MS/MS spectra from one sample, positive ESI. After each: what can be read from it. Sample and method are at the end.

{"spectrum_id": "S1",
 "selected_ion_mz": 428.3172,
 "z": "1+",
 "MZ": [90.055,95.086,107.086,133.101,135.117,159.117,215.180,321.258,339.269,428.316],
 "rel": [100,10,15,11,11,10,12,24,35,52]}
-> Ion formula C27H42NO3+; adduct and structure open. Class: Steroids and steroid derivatives. Eluted at 4.4 min.

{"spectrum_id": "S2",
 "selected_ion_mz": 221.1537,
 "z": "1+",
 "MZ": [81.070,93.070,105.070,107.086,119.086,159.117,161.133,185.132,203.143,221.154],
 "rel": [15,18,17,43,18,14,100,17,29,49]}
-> Ion C14H21O2+, likely [M+H]+ of C14H20O2; structure open. Eluted at 4.5 min.

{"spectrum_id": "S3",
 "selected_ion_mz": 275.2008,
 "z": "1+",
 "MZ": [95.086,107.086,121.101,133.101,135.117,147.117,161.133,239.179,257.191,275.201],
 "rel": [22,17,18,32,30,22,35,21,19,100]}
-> Ion formula C18H27O2+; adduct and structure open. Eluted at 4.5 min.

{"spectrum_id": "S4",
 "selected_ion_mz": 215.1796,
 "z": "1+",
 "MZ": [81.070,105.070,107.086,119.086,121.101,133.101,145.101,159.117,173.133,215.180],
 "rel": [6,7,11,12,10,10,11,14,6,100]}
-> Ion formula C16H23+; adduct and structure open. Eluted at 4.5 min.

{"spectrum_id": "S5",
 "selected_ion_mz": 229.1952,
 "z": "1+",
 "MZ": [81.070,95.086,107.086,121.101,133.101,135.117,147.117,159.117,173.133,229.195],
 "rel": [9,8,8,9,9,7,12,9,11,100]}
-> Ion formula C17H25+; adduct and structure open. Eluted at 4.6 min.

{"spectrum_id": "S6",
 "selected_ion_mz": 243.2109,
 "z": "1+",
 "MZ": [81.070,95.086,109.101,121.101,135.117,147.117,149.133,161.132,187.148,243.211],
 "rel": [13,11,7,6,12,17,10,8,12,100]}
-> Ion formula C18H27+; adduct and structure open. Eluted at 4.6 min.

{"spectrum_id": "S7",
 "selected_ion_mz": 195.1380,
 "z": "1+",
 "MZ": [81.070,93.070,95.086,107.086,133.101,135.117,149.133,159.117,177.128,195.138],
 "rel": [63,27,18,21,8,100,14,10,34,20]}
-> Ion C12H19O2+, likely [M+H]+ of C12H18O2; structure open. Class: Lactones. Eluted at 4.6 min.

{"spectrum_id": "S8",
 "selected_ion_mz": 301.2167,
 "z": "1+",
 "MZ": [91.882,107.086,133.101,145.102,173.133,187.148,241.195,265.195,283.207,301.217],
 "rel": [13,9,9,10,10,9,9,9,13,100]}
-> Ion formula C20H29O2+; adduct and structure open. Eluted at 4.7 min.

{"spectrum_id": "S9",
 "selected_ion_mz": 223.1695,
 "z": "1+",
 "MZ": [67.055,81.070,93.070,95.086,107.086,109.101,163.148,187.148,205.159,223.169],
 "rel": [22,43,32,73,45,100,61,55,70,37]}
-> Ion formula C14H23O2+; adduct and structure open. Eluted at 5.8 min.

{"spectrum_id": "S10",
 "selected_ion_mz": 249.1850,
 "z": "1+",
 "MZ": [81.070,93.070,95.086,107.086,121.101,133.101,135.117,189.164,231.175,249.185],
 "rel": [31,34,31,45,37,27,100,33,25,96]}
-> Ion formula C16H25O2+; adduct and structure open. Eluted at 5.8 min.

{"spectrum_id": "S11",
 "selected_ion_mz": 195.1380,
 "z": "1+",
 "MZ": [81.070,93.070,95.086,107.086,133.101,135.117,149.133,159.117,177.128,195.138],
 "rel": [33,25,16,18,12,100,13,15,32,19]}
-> Ion formula C12H19O2+; adduct and structure open. Eluted at 5.8 min.

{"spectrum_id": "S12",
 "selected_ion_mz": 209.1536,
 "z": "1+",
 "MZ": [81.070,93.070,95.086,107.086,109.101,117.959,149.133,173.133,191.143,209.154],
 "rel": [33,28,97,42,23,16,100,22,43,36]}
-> Ion formula C13H21O2+; adduct and structure open. Eluted at 5.8 min.

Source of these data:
Acquired on: Q Exactive
Study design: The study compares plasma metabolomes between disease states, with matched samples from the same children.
Material: standard mix of compounds
Method: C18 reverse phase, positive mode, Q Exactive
Extract: methanol-water 1:1
Run type: standard
Project: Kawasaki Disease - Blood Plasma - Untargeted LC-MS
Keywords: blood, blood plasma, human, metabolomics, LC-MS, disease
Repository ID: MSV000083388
